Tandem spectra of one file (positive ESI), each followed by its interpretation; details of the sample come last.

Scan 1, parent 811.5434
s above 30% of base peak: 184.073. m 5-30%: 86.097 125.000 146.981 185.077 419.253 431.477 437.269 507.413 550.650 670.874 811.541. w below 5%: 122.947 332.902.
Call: Unknown. Observed at 678 s.

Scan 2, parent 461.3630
s above 30% of base peak: 95.086 [C7H11+] 165.091 [C10H13O2+]. m 5-30%: 81.070 [C6H9+] 83.086 [C6H11+] 97.101 [C7H13+] 107.086 [C8H11+] 109.101 [C8H13+] 119.085 [C9H11+] 121.101 123.117 [C9H15+] 137.096 [C9H13O+] 139.075 [C8H11O2+] 443.352 [C29H47O3+ (loss of H2O)] 461.361 [C29H49O4+ (precursor)].
Call: Ion formula C29H49O4+; adduct and structure open. Observed at 620 s.

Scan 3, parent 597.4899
s above 30% of base peak: 79.055 [C6H7+] 81.070 [C6H9+] 93.070 [C7H9+] 95.086 [C7H11+] 107.086 [C8H11+] 121.101. m 5-30%: 83.086 [C6H11+] 91.054 [C7H7+] 105.070 [C8H9+] 109.101 [C8H13+] 119.085 [C9H11+] 133.101 [C10H13+] 135.117 [C10H15+] 147.117 [C11H15+].
Call: Tentative composition C39H65O4+. Observed at 668 s.

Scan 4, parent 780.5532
s above 30% of base peak: 86.097 [C5H12N+] 184.074 [C5H15NO4P+]. m 5-30%: 125.000 [C2H6O4P+] 146.982. w below 5%: 780.551 [C44H79NO8P+ (precursor)].
Call: Ion C44H79NO8P+, likely [M+H]+ of C44H78NO8P; structure open. Observed at 670 s.

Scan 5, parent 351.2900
s above 30% of base peak: 351.290 [C22H39O3+ (precursor)]. m 5-30%: 81.070 [C6H9+] 93.070 [C7H9+] 95.086 [C7H11+] 107.086 [C8H11+] 109.101 [C8H13+] 121.101 333.279 [C22H37O2+ (loss of H2O)]. w below 5%: 83.086 [C6H11+] 119.085 [C9H11+] 123.117 [C9H15+] 149.133 [C11H17+] 167.143 179.143 [C12H19O+].
Call: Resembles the [M+H]+ spectrum of FA 20:2 (m/z 309.2788); the precursor differs by +C2H2O. Ion C22H39O3+, neutral C22H38O3. Treat the relationship as a lead only. Observed at 623 s.

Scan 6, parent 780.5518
s above 30% of base peak: 86.097 [C5H12N+] 146.982 [C2H5NaO4P+] 184.073. m 5-30%: 71.073 81.070 [C6H9+] 95.086 [C7H11+] 125.000 338.654 355.264 [C24H35O2+] 575.498 597.491 617.264 721.473 780.551 [C42H80NNaO8P+ (precursor)].
Call: Ion formula C42H80NNaO8P+; adduct and structure open. Observed at 608 s.

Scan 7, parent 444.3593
s above 30% of base peak: 164.083 [C10H12O2+•] 165.091 [C10H13O2+] 426.349 [C27H44N3O+ (loss of H2O)]. m 5-30%: 81.070 [C6H9+] 93.070 [C7H9+] 95.086 [C7H11+] 107.086 [C8H11+] 109.101 [C8H13+] 121.065 [C8H9O+] 136.088 203.106 [C13H15O2+] 205.121 444.357 [C27H46N3O2+ (precursor)]. w below 5%: 161.132 [C12H17+].
Call: Best formula C27H45N3O2 as [M+H]+; not identified further. Observed at 638 s.

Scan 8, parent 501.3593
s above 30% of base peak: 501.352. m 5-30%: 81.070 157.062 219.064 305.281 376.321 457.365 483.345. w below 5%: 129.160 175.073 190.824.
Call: Not annotated. Observed at 585 s.

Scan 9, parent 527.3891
s above 30% of base peak: 81.070 [C6H9+] 95.086 [C7H11+] 107.086 [C8H11+] 109.101 [C8H13+] 119.086 [C9H11+] 121.101 133.101 [C10H13+] 145.101 [C11H13+] 147.117 [C11H15+] 187.148 [C14H19+] 189.164 [C14H21+] 201.164 [C15H21+] 203.180 [C15H23+] 527.388 [C37H51O2+ (precursor)].
Call: Level 4: C37H51O2+. Observed at 674 s.

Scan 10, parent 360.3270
s above 30% of base peak: 105.070 [C8H9+] 122.096 [C8H12N+] 360.326 [C24H42NO+ (precursor)]. m 5-30%: 91.054 [C7H7+]. w below 5%: 71.086 [C5H11+] 282.071 301.676.
Call: Ion C24H42NO+, likely [M+H]+ of C24H41NO; structure open. Observed at 654 s.
Structure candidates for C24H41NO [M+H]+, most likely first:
0.30 C16 0 N-Acyl 2-phenylethylamine, CCCCCCCCCCCCCCCC(=O)NCCc1ccccc1
0.70 something else

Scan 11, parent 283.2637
s above 30% of base peak: 71.086 [C5H11+] 81.070 [C6H9+] 83.086 [C6H11+] 85.101 [C6H13+] 93.070 [C7H9+] 95.086 [C7H11+] 97.101 [C7H13+] 107.086 [C8H11+] 109.101 [C8H13+] 121.101 135.117 [C10H15+] 149.133 [C11H17+] 163.148 247.242 [C18H31+ (loss of 2 H2O)].
Call: Ion formula C18H35O2+; adduct and structure open. Observed at 608 s.

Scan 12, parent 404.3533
s above 30% of base peak: 121.065 [C8H9O+] 138.091 [C8H12NO+]. m 5-30%: 404.351 [C26H46NO2+ (precursor)].
Call: Ion C26H46NO2+, likely [M+H]+ of C26H45NO2; structure open. Observed at 635 s.

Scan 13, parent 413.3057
s above 30% of base peak: 109.101 [C8H13+] 147.117 [C11H15+] 157.101 [C12H13+] 253.195 [C19H25+]. m 5-30%: 81.070 [C6H9+] 91.054 [C7H7+] 95.085 [C7H11+] 107.086 [C8H11+] 121.101 133.101 [C10H13+] 149.060 [C9H9O2+] 151.076 [C9H11O2+] 337.250 395.294.
Call: Ion formula C27H41O3+; adduct and structure open. Observed at 651 s.

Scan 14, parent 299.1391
s above 30% of base peak: 299.139 [C17H19N2O3+ (precursor)]. m 5-30%: 211.123 [C14H15N2+ (loss of C3H4O3)] 212.131 [C14H16N2+•] 225.102 [C14H13N2O+ (loss of C3H6O2)] 239.118 [C15H15N2O+ (loss of C2H4O2)] 240.126 [C15H16N2O+•] 271.144 [C16H19N2O2+ (loss of CO)] 284.115 [C16H16N2O3+•]. w below 5%: 197.107 [C13H13N2+] 198.115 [C13H14N2+•] 211.087 [C13H11N2O+ (loss of C4H8O2)] 226.111 [C14H14N2O+•] 254.118 [C16H16NO2+ (loss of CH3NO)] 257.129 [C15H17N2O2+ (loss of C2H2O)].
Call: Ion C17H19N2O3+, likely [M+H]+ of C17H18N2O3; structure open. Observed at 661 s.

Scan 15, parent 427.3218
s above 30% of base peak: 151.076 [C9H11O2+] 165.091 [C10H13O2+]. m 5-30%: 81.070 [C6H9+] 83.086 [C6H11+] 95.086 [C7H11+] 109.101 [C8H13+] 137.096 [C9H13O+] 149.096 [C10H13O+] 177.091 [C11H13O2+] 191.107 [C12H15O2+] 191.180 [C14H23+] 203.107 [C13H15O2+] 205.122 [C13H17O2+] 221.117 [C13H17O3+].
Call: Ion formula C28H43O3+; adduct and structure open. Observed at 584 s.

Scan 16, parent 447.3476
s above 30% of base peak: 165.091 [C10H13O2+] 167.070 [C9H11O3+]. m 5-30%: 81.070 [C6H9+] 83.086 [C6H11+] 95.086 [C7H11+] 97.101 [C7H13+] 109.101 [C8H13+] 137.060 [C8H9O2+] 151.075 [C9H11O2+] 166.095 205.086 [C12H13O3+] 207.102 [C12H15O3+] 429.330 447.350 [C28H47O4+ (precursor)].
Call: Tentative composition C28H47O4+. Observed at 597 s.

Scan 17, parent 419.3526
s above 30% of base peak: 137.060 [C8H9O2+] 177.091 [C11H13O2+] 191.107 [C12H15O2+]. m 5-30%: 81.070 [C6H9+] 109.065 [C7H9O+] 121.065 [C8H9O+] 149.096 [C10H13O+] 163.075 [C10H11O2+] 419.348 [C27H47O3+ (precursor)].
Call: Ion formula C27H47O3+; adduct and structure open. Likely class: Prenol lipids. Observed at 595 s.

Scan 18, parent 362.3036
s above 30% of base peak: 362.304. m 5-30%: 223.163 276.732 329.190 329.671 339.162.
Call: No annotation. Observed at 578 s.

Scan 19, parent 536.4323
s above 30% of base peak: 357.279. m 5-30%: 81.070 [C6H9+] 93.070 [C7H9+] 95.085 [C7H11+] 107.086 [C8H11+] 109.101 [C8H13+] 119.086 [C9H11+] 133.101 [C10H13+] 135.117 [C10H15+] 147.117 [C11H15+] 149.133 [C11H17+] 161.133 [C12H17+] 215.180 [C16H23+] 339.269.
Call: C32H58NO5+ fits the precursor and fragments; [M+H]+ of C32H57NO5. Structure not assigned. Observed at 624 s.

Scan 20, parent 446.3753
s above 30% of base peak: 164.083 [C10H12O2+•] 165.091 [C10H13O2+] 428.365 [C27H46N3O+ (loss of H2O)] 446.376 [C27H48N3O2+ (precursor)]. m 5-30%: 91.058 136.088 137.096 [C9H13O+] 166.095 205.123 [C13H17O2+] 360.029. w below 5%: 121.065 [C8H9O+].
Call: Level 4: C27H47N3O2 | [M+H]+. Observed at 671 s.

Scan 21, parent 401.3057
s above 30% of base peak: 149.096 [C10H13O+]. m 5-30%: 81.070 [C6H9+] 95.086 [C7H11+] 137.060 [C8H9O2+] 383.332. w below 5%: 135.117 [C10H15+] 265.217 [C17H29O2+].
Call: Ion formula C26H41O3+; adduct and structure open. Observed at 606 s.
Structure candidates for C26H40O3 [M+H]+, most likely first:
0.20 Inecalcitol, CC(CC#CC(C)(C)O)C1CCC2C(=CC=C3CC(O)CC(O)C3)CCCC21C
0.80 something else

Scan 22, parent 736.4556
s above 30% of base peak: 76.022 [C2H6NS+] 162.022 [C5H8NO3S+] 165.091 [C10H13O2+] 179.049 308.091. m 5-30%: 84.045 [C4H6NO+] 116.017 [C4H6NOS+] 130.050 [C5H8NO3+] 142.033 [C6H8NOS+] 144.011 [C5H6NO2S+] 233.059. w below 5%: 245.059 [C9H13N2O4S+].
Call: Ion formula C39H66N3O8S+; adduct and structure open. Observed at 562 s.

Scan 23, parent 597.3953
s above 30% of base peak: 81.070 [C6H9+] 93.070 [C7H9+] 95.086 [C7H11+] 107.086 [C8H11+] 119.086 [C9H11+] 147.117 [C11H15+] 173.133 [C13H17+]. m 5-30%: 79.054 [C6H7+] 105.070 [C8H9+] 109.101 [C8H13+] 121.101 133.101 [C10H13+] 145.101 [C11H13+] 157.101 [C12H13+].
Call: Ion formula C40H53O4+; adduct and structure open. Observed at 629 s.

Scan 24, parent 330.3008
s above 30% of base peak: 71.086 [C5H11+] 81.070 [C6H9+] 97.101 [C7H13+] 141.127 [C9H17O+] 263.237 [C18H31O+ (loss of CH9NO2)] 299.258 [C18H35O3+ (loss of CH5N)]. m 5-30%: 83.086 [C6H11+] 95.086 [C7H11+] 107.086 [C8H11+] 109.101 [C8H13+] 111.117 [C8H15+] 123.117 [C9H15+] 245.227 [C18H29+ (loss of CH11NO3)] 281.248 [C18H33O2+ (loss of CH7NO)].
Call: Ion formula C19H40NO3+; adduct and structure open. Likely class: Fatty Acyls. Observed at 567 s.

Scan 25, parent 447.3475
s above 30% of base peak: 81.070 [C6H9+] 151.075 [C9H11O2+] 165.091 [C10H13O2+] 166.094 429.336 [C28H45O3+ (loss of H2O)]. m 5-30%: 83.086 [C6H11+] 95.085 [C7H11+] 97.101 [C7H13+] 107.086 [C8H11+] 109.102 [C8H13+] 123.117 [C9H15+] 149.096 [C10H13O+] 163.076 [C10H11O2+] 191.107 [C12H15O2+].
Call: Ion formula C28H47O4+; adduct and structure open. Observed at 558 s.

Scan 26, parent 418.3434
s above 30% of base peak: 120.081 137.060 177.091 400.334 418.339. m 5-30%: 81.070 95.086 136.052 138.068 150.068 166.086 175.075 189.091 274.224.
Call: Not annotated. Observed at 599 s.

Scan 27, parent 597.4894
s above 30% of base peak: 79.054 [C6H7+] 81.070 [C6H9+] 91.054 [C7H7+] 93.070 [C7H9+] 95.086 [C7H11+] 107.086 [C8H11+] 109.101 [C8H13+] 121.101 597.485 [C39H65O4+ (precursor)]. m 5-30%: 105.070 [C8H9+] 119.085 [C9H11+] 131.085 [C10H11+] 133.101 [C10H13+] 135.117 [C10H15+].
Call: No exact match. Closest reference: DG 36:6 ([M+H-H2O]+ 595.4721), shifted by +2.0157 (+H2). That gives C39H65O4+. The scaffold is a hypothesis. Observed at 608 s.

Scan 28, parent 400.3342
s above 30% of base peak: 137.060 [C8H9O2+] 177.091 [C11H13O2+] 400.334 [C27H44O2+ (precursor)]. m 5-30%: 81.070 [C6H9+] 95.086 [C7H11+] 109.065 [C7H9O+] 109.101 [C8H13+] 121.065 [C8H9O+] 136.052 [C8H8O2+•] 138.068 [C8H10O2+•] 150.068 [C9H10O2+•] 163.076 [C10H11O2+] 175.075 [C11H11O2+] 191.107 [C12H15O2+].
Call: Precursor ion composition C27H44O2+; no structure assigned. Observed at 578 s.

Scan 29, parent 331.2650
s above 30% of base peak: 81.070 [C6H9+] 95.086 [C7H11+] 165.091 [C10H13O2+] 331.263 [C22H35O2+ (precursor)]. m 5-30%: 71.086 [C5H11+] 79.055 [C6H7+] 91.054 [C7H7+] 93.070 [C7H9+] 105.070 [C8H9+] 107.086 [C8H11+] 109.101 [C8H13+] 119.086 [C9H11+] 121.101 133.101 [C10H13+].
Call: C22H35O2+ fits the precursor and fragments; [M+H]+ of C22H34O2. Structure not assigned. Observed at 563 s.

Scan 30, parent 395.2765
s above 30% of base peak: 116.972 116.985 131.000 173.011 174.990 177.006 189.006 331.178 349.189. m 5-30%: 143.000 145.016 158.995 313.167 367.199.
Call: Not annotated. Observed at 578 s.

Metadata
Listed for the study as a whole: Homo sapiens, Solanum lycopersicum
MS platform: Q Exactive
Run details: method: C18-RTshift chromatography, positive mode, Q Exactive; extract: 70/30 methanol/water, SPE; material: mixture of extracts; group: mixture percent fecal 1_fecal 2_tomato_serum: 0_50_0_50
Dataset: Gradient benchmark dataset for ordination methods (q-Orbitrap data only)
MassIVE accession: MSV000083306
